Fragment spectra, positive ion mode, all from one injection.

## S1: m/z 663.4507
663.4539 / 5 C42H64O4P+ precursor
608.3967 / 4
607.3909 / 30 C38H56O4P+ loss of C4H8
552.3347 / 6
551.3289 / 83 C34H48O4P+
496.2682 / 10
495.2668 / 100 C30H40O4P+
440.2122 / 2
439.2036 / 19 C26H32O4P+
383.1408 / 9 C22H24O4P+
327.0779 / 6
57.0699 / 10
Call: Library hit: Tris(2,4-di-tert-butylphenyl)phosphate; C42H63O4P; [M+H]+; CC(C)(C)c1cc(C(C)(C)C)ccc1OP(=O)(Oc1ccc(C(C)(C)C)cc1C(C)(C)C)Oc1ccc(C(C)(C)C)cc1C(C)(C)C. Belongs to Organic acids and derivatives > Organic phosphoric acids and derivatives. Observed at 16.8 min.

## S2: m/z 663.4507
663.4556 / 3 C42H64O4P+ precursor
607.3914 / 35 C38H56O4P+ loss of C4H8
552.3313 / 4
551.3295 / 82 C34H48O4P+
496.2695 / 11
495.2663 / 100 C30H40O4P+
440.2030 / 3
439.2034 / 24 C26H32O4P+
383.1406 / 8 C22H24O4P+
327.0769 / 2
57.0704 / 5
Call: [M+H]+ of Tris(2,4-di-tert-butylphenyl)phosphate (C42H63O4P); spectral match. CC(C)(C)c1ccc(OP(=O)(Oc2ccc(C(C)(C)C)cc2C(C)(C)C)Oc2ccc(C(C)(C)C)cc2C(C)(C)C)c(C(C)(C)C)c1. (Organic acids and derivatives / Organic phosphoric acids and derivatives). Observed at 16.8 min.

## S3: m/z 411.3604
411.3628 / 100 C29H47O+ precursor
193.1947 / 6 C14H25+
191.1423 / 17 C13H19O+
185.1310 / 7
163.1452 / 18
161.1322 / 11 C12H17+
157.0974 / 6
131.0850 / 8 C10H11+
125.0954 / 8 C8H13O+
109.0627 / 9
107.0842 / 32
107.0483 / 27 C7H7O+
97.0652 / 13 C6H9O+
95.0853 / 39 C7H11+
85.0640 / 27 C5H9O+
81.0679 / 19
69.0696 / 11 C5H9+
57.0695 / 7 C4H9+
Call: Ion formula C29H47O+; adduct and structure open. Class: Steroids and steroid derivatives. Observed at 16.8 min.

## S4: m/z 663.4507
663.4528 / 5 C42H64O4P+ precursor
607.3923 / 28 C38H56O4P+ loss of C4H8
552.3340 / 5
551.3289 / 95 C34H48O4P+
496.2677 / 12
495.2661 / 100 C30H40O4P+
440.2033 / 2
439.2040 / 29 C26H32O4P+
383.1398 / 7 C22H24O4P+
327.0801 / 8
57.0707 / 7
Call: Level 2: Tris(2,4-di-tert-butylphenyl)phosphate | C42H63O4P | [M+H]+ | CC(C)(C)c1ccc(OP(=O)(Oc2ccc(C(C)(C)C)cc2C(C)(C)C)Oc2ccc(C(C)(C)C)cc2C(C)(C)C)c(C(C)(C)C)c1. Compound class: Organic phosphoric acids and derivatives. Observed at 16.9 min.

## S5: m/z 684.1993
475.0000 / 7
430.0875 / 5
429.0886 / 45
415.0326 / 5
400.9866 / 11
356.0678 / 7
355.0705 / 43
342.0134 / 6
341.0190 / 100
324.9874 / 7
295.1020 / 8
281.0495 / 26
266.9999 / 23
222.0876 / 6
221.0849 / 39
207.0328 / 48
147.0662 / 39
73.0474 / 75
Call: Unknown. Observed at 16.9 min.

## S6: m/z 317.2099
239.1806 / 29 C18H23+ loss of C2H6O3
207.1152 / 34
197.1315 / 42
175.1119 / 33 C12H15O+
161.0976 / 23
147.1156 / 32
135.1160 / 24 C10H15+
121.0999 / 26
107.0856 / 29 C8H11+
107.0492 / 36 C7H7O+
105.0694 / 23 C8H9+
95.0855 / 36 C7H11+
83.0850 / 25 C6H11+
83.0485 / 33 C5H7O+
79.0550 / 43 C6H7+
77.0397 / 31
69.0705 / 100 C5H9+
55.0545 / 46 C4H7+
Call: Ion C20H29O3+, likely [M+H]+ of C20H28O3; structure open. Observed at 16.9 min.
Chance of each structure for C20H28O3 [M+H]+: hydroxyretinoate, CC(C=CC1=C(C)C(O)CCC1(C)C)=CC=CC(C)=CC(=O)O: 0.12; 5,6-epoxyretinoate, CC(C=CC12OC1(C)CCCC2(C)C)=CC=CC(C)=CC(=O)O: 0.05; other: 0.83

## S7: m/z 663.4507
608.3932 / 5
607.3907 / 28 C38H56O4P+ loss of C4H8
552.3307 / 8
551.3283 / 76 C34H48O4P+
496.2659 / 6
495.2657 / 100 C30H40O4P+
440.2081 / 2
439.2023 / 20 C26H32O4P+
383.1404 / 8 C22H24O4P+
363.1713 / 3
327.0756 / 6
57.0696 / 6
Call: [M+H]+, C42H63O4P, CC(C)(C)c1cc(C(C)(C)C)ccc1OP(=O)(Oc1ccc(C(C)(C)C)cc1C(C)(C)C)Oc1ccc(C(C)(C)C)cc1C(C)(C)C, Tris(2,4-di-tert-butylphenyl)phosphate [level 2]. Belongs to Organic acids and derivatives / Organic phosphoric acids and derivatives. Observed at 16.9 min.

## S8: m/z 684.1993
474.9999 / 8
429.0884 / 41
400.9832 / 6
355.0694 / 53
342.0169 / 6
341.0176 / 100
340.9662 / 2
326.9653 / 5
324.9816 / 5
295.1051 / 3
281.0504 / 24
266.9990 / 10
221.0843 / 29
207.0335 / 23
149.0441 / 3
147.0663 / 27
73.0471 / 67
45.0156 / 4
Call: Not annotated. Observed at 16.9 min.

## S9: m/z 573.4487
299.2026 / 21
281.1897 / 31 C20H25O+
271.2029 / 21
271.1695 / 87 C18H23O2+
253.1932 / 34
243.1717 / 44
243.1365 / 21
239.1417 / 18
231.1377 / 58 C15H19O2+
215.1448 / 19
211.1483 / 61 C16H19+
203.1402 / 17
189.1272 / 23 C13H17O+
183.1158 / 19
175.1110 / 100 C12H15O+
135.1159 / 14
107.0480 / 26
81.0694 / 20 C6H9+
Call: Ion formula C36H61O5+; adduct and structure open. Observed at 16.9 min.

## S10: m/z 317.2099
213.1281 / 37 C15H17O+
185.1313 / 33
175.1112 / 47 C12H15O+
173.1324 / 33 C13H17+
173.0944 / 44
159.0806 / 53 C11H11O+
143.0848 / 54 C11H11+
135.0799 / 33 C9H11O+
133.1004 / 32 C10H13+
119.0859 / 32 C9H11+
107.0859 / 100 C8H11+
107.0486 / 51 C7H7O+
105.0699 / 73 C8H9+
93.0707 / 30 C7H9+
83.0491 / 80 C5H7O+
81.0703 / 42 C6H9+
79.0540 / 72 C6H7+
69.0701 / 88 C5H9+
Call: Ion C20H29O3+, likely [M+H]+ of C20H28O3; structure open. Observed at 16.9 min.
Chance of each structure for C20H28O3 [M+H]+: hydroxyretinoate, CC(C=CC1=C(C)C(O)CCC1(C)C)=CC=CC(C)=CC(=O)O: 0.16; 5,6-epoxyretinoate, CC(C=CC12OC1(C)CCCC2(C)C)=CC=CC(C)=CC(=O)O: 0.07; Solidagenone, CC1=CC(=O)C2C(C)(C)CCCC2(C)C1(O)CCc1ccoc1: 0.06; 18-hydroxyretinoate, CC(C=CC1=C(CO)CCCC1(C)C)=CC=CC(C)=CC(=O)O: 0.04; other: 0.67

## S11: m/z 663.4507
663.4495 / 12 C42H64O4P+ precursor
608.3917 / 3
607.3909 / 35 C38H56O4P+ loss of C4H8
552.3353 / 5
551.3282 / 71 C34H48O4P+
496.2704 / 11
495.2651 / 100 C30H40O4P+
439.2016 / 21 C26H32O4P+
383.1400 / 7 C22H24O4P+
57.0693 / 7
Call: [M+H]+, C42H63O4P, CC(C)(C)c1ccc(OP(=O)(Oc2ccc(C(C)(C)C)cc2C(C)(C)C)Oc2ccc(C(C)(C)C)cc2C(C)(C)C)c(C(C)(C)C)c1, Tris(2,4-di-tert-butylphenyl)phosphate [level 2]. Belongs to Organic acids and derivatives / Organic phosphoric acids and derivatives. Observed at 16.9 min.

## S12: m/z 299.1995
211.1465 / 32
196.1257 / 46 C15H16+•
185.1311 / 32
181.0996 / 42
171.0817 / 60
169.1016 / 59 C13H13+
157.1011 / 33 C12H13+
155.0863 / 72 C12H11+
149.0949 / 38
145.1013 / 48 C11H13+
143.0849 / 52 C11H11+
142.0790 / 46
107.0857 / 57 C8H11+
105.0694 / 100 C8H9+
93.0698 / 55 C7H9+
81.0688 / 32
79.0533 / 66
69.0702 / 48 C5H9+
Call: Ion formula C20H27O2+; adduct and structure open. Observed at 16.9 min.

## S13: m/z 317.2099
225.1631 / 34 C17H21+ loss of C3H8O3
211.1471 / 46
199.1499 / 42
183.1151 / 49
182.1086 / 37 C14H14+•
175.1109 / 76 C12H15O+
171.1177 / 34 C13H15+
145.1008 / 41 C11H13+
133.1014 / 51 C10H13+
121.1009 / 38 C9H13+
121.0647 / 42 C8H9O+
107.0488 / 38 C7H7O+
105.0693 / 46 C8H9+
95.0856 / 62 C7H11+
93.0694 / 43 C7H9+
83.0496 / 41 C5H7O+
79.0541 / 100 C6H7+
69.0696 / 45 C5H9+
Call: Ion C20H29O3+, likely [M+H]+ of C20H28O3; structure open. Observed at 16.9 min.
Chance of each structure for C20H28O3 [M+H]+: hydroxyretinoate, CC(C=CC1=C(C)C(O)CCC1(C)C)=CC=CC(C)=CC(=O)O: 0.39; C=CC1(C)CC2CCC3C(C)(C(=O)O)CCCC3(C)C2=CC1=O: 0.05; CC1C(O)CC2(C)C(C=O)=CCCC2C1(C)CCc1ccoc1: 0.05; Hardwickic acid, CC1CCC2(C)C(C(=O)O)=CCCC2C1(C)CCc1ccoc1: 0.04; CC(C)c1ccc2c(c1)C(O)CC1C(C)(C(=O)O)CCCC21C: 0.03; other: 0.44

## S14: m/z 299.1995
211.1483 / 100 C16H19+ loss of C4H8O2
196.1222 / 41
189.0930 / 35
181.1021 / 38 C14H13+
170.1097 / 36 C13H14+•
169.1019 / 76 C13H13+
157.1013 / 39 C12H13+
143.0861 / 45 C11H11+
131.0847 / 45 C10H11+
123.0801 / 41 C8H11O+
119.0852 / 40 C9H11+
107.0491 / 45 C7H7O+
93.0700 / 91 C7H9+
83.0857 / 34 C6H11+
83.0478 / 34
81.0706 / 83 C6H9+
79.0552 / 61 C6H7+
57.0692 / 40 C4H9+
Call: Ion formula C20H27O2+; adduct and structure open. Observed at 16.9 min.

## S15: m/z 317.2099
215.1428 / 60 C15H19O+
211.1479 / 44 C16H19+
197.1317 / 38 C15H17+
187.1114 / 40 C13H15O+
185.1319 / 51 C14H17+
183.1165 / 41 C14H15+
175.1105 / 73
173.0936 / 48
149.1329 / 42 C11H17+
145.1017 / 70 C11H13+
107.0868 / 45
105.0703 / 76 C8H9+
95.0847 / 54 C7H11+
93.0693 / 43 C7H9+
81.0708 / 50 C6H9+
79.0547 / 59 C6H7+
69.0702 / 100 C5H9+
55.0546 / 78 C4H7+
Call: Ion formula C20H29O3+; adduct and structure open. Observed at 17.0 min.

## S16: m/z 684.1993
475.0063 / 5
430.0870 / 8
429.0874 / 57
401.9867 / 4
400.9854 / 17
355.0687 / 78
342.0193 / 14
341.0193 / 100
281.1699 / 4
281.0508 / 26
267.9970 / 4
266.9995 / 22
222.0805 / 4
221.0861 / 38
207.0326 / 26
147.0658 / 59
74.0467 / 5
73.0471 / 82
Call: No annotation. Observed at 17.0 min.

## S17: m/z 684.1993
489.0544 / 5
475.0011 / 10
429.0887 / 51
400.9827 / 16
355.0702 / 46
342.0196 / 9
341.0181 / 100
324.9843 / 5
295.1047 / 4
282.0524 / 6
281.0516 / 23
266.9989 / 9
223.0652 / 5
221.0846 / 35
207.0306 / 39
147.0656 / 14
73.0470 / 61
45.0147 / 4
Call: Not annotated. Observed at 17.0 min.

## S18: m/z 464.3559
392.3875 / 3
286.2241 / 8
171.1377 / 100 C10H19O2+ (piece *CCOC(=O)C(CC)CCCC)
99.1160 / 5 C7H15+ (piece *C(CC)CCCC)
73.0274 / 11
57.0699 / 51 C4H9+ (piece *CCCC)
Call: C24H46O7, seen as [M+NH4]+; assigned to Tetraethylene glycol di(2-ethylhexanoate), CCCCC(CC)C(=O)OCCOCCOCCOCCOC(=O)C(CC)CCCC. Class: Fatty Acyls. Observed at 17.1 min.
Chance of each structure for C24H46O7 [M+NH4]+: Tetraethylene glycol di(2-ethylhexanoate), CCCCC(CC)C(=O)OCCOCCOCCOCCOC(=O)C(CC)CCCC: 0.91; other: 0.09

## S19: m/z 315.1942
282.1622 / 55 C19H22O2+•
261.1617 / 41
255.1744 / 77 C18H23O+ loss of C2H4O2
239.1063 / 34
225.1642 / 37 C17H21+ loss of C3H6O3
211.1092 / 52
201.1282 / 65 C14H17O+
185.0951 / 65
173.0944 / 66
168.0928 / 53 C13H12+•
163.1044 / 40
133.1005 / 37 C10H13+
117.0689 / 71
105.0686 / 37
105.0337 / 92 C7H5O+
67.0538 / 53 C5H7+
57.0335 / 100 C3H5O+
45.0326 / 92 C2H5O+
Call: Ion formula C20H27O3+; adduct and structure open. Observed at 17.2 min.

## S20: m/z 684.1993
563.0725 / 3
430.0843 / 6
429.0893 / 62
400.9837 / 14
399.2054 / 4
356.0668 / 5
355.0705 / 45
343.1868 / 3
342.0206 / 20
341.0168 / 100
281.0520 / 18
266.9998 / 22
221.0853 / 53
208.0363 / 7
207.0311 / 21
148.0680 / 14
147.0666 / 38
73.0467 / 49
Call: Unknown. Observed at 17.2 min.

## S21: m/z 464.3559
344.0110 / 4
343.0196 / 5
172.1402 / 5
171.1377 / 100 C10H19O2+ (piece *CCOC(=O)C(CC)CCCC)
89.0630 / 2
73.0283 / 10 C3H5O2+
57.0705 / 41 C4H9+ (piece *CCCC)
Call: C24H46O7, seen as [M+NH4]+; assigned to Tetraethylene glycol di(2-ethylhexanoate), CCCCC(CC)C(=O)OCCOCCOCCOCCOC(=O)C(CC)CCCC. Class: Fatty Acyls. Observed at 17.2 min.
Chance of each structure for C24H46O7 [M+NH4]+: Tetraethylene glycol di(2-ethylhexanoate), CCCCC(CC)C(=O)OCCOCCOCCOCCOC(=O)C(CC)CCCC: 0.91; other: 0.09

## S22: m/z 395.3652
269.2227 / 31
185.1315 / 21
173.1318 / 22 C13H17+
151.1477 / 22 C11H19+
147.1167 / 37 C11H15+
145.0998 / 69
143.0839 / 34
129.0892 / 34
121.1002 / 32 C9H13+
111.1167 / 23 C8H15+
109.1001 / 43
107.0843 / 28
105.0702 / 60 C8H9+
93.0694 / 39 C7H9+
77.0384 / 27 C6H5+
71.0862 / 100 C5H11+
57.0697 / 32 C4H9+
55.0546 / 25 C4H7+
Call: Ion formula C29H47+; adduct and structure open. Observed at 17.2 min.

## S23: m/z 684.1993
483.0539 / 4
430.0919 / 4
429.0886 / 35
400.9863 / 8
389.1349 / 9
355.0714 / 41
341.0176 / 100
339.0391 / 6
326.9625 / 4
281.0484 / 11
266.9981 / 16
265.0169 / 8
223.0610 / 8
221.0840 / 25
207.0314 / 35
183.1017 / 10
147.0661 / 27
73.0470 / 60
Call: Unassigned. Observed at 17.3 min.

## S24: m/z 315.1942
224.1219 / 14
207.1162 / 16
203.1062 / 35 C13H15O2+
200.1175 / 32
199.1476 / 34 C15H19+
199.1125 / 31 C14H15O+
197.0981 / 59
183.0734 / 19
173.0965 / 20 C12H13O+
163.0755 / 22 C10H11O2+
157.0988 / 33
149.0593 / 15 C9H9O2+
121.1012 / 24 C9H13+
105.0662 / 23
89.0783 / 20
83.0491 / 100 C5H7O+
57.0699 / 56 C4H9+
55.0505 / 19
Call: Ion formula C20H27O3+; adduct and structure open. Observed at 17.3 min.

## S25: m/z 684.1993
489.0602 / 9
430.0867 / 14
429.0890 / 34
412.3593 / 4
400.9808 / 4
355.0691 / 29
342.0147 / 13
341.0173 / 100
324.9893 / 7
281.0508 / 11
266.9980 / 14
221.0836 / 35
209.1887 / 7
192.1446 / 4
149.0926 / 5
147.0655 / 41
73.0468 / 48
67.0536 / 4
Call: Unassigned. Observed at 17.3 min.

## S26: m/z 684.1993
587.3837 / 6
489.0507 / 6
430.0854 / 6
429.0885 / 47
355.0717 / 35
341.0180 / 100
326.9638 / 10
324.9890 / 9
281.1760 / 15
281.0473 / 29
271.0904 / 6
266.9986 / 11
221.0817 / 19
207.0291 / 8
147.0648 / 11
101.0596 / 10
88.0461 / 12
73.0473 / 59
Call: Not annotated. Observed at 17.4 min.

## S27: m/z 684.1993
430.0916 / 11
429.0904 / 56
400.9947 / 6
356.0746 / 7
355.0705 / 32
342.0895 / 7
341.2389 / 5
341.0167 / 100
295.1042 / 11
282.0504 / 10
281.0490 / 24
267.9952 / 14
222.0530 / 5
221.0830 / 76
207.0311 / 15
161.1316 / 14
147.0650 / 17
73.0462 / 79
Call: Unassigned. Observed at 17.4 min.

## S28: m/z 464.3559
364.3895 / 3
255.2094 / 5
171.1951 / 2
171.1375 / 100 C10H19O2+ (piece *CCOC(=O)C(CC)CCCC)
105.0705 / 7 C8H9+
73.0276 / 4 C3H5O2+
57.0698 / 30 C4H9+ (piece *CCCC)
Call: C24H46O7, seen as [M+NH4]+; assigned to Tetraethylene glycol di(2-ethylhexanoate), CCCCC(CC)C(=O)OCCOCCOCCOCCOC(=O)C(CC)CCCC. Class: Fatty Acyls. Observed at 17.4 min.
Chance of each structure for C24H46O7 [M+NH4]+: Tetraethylene glycol di(2-ethylhexanoate), CCCCC(CC)C(=O)OCCOCCOCCOCCOC(=O)C(CC)CCCC: 0.91; other: 0.09

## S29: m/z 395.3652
173.1294 / 18
161.1316 / 71 C12H17+
159.1172 / 29 C12H15+
147.1169 / 28 C11H15+
145.1013 / 36 C11H13+
135.1155 / 22
133.1015 / 60 C10H13+
131.0857 / 40 C10H11+
107.0854 / 17 C8H11+
105.0698 / 74 C8H9+
97.1012 / 31 C7H13+
95.0850 / 100 C7H11+
93.0698 / 25 C7H9+
85.1022 / 93 C6H13+
81.0684 / 51
71.0844 / 43
69.0704 / 38 C5H9+
55.0538 / 36 C4H7+
Call: Ion formula C29H47+; adduct and structure open. Class: Steroids and steroid derivatives. Observed at 17.4 min.

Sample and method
Source: Sandwithia guyanensis
MS platform: 6520 Quadrupole Time-of-Flight LC/MS
Study design: Untargeted LC-MS/MS profiling of a Sandwithia guyanensis bark extract and its chromatographic fractions. The runs are fractions of one extract, so no group comparison is designed.
Preparation in this study: Bark extract fractionated chromatographically; fractions analysed by LC-MS/MS in positive mode on an Agilent 6520 QTOF.
Sample metadata: material: bark; fraction: F9
Study: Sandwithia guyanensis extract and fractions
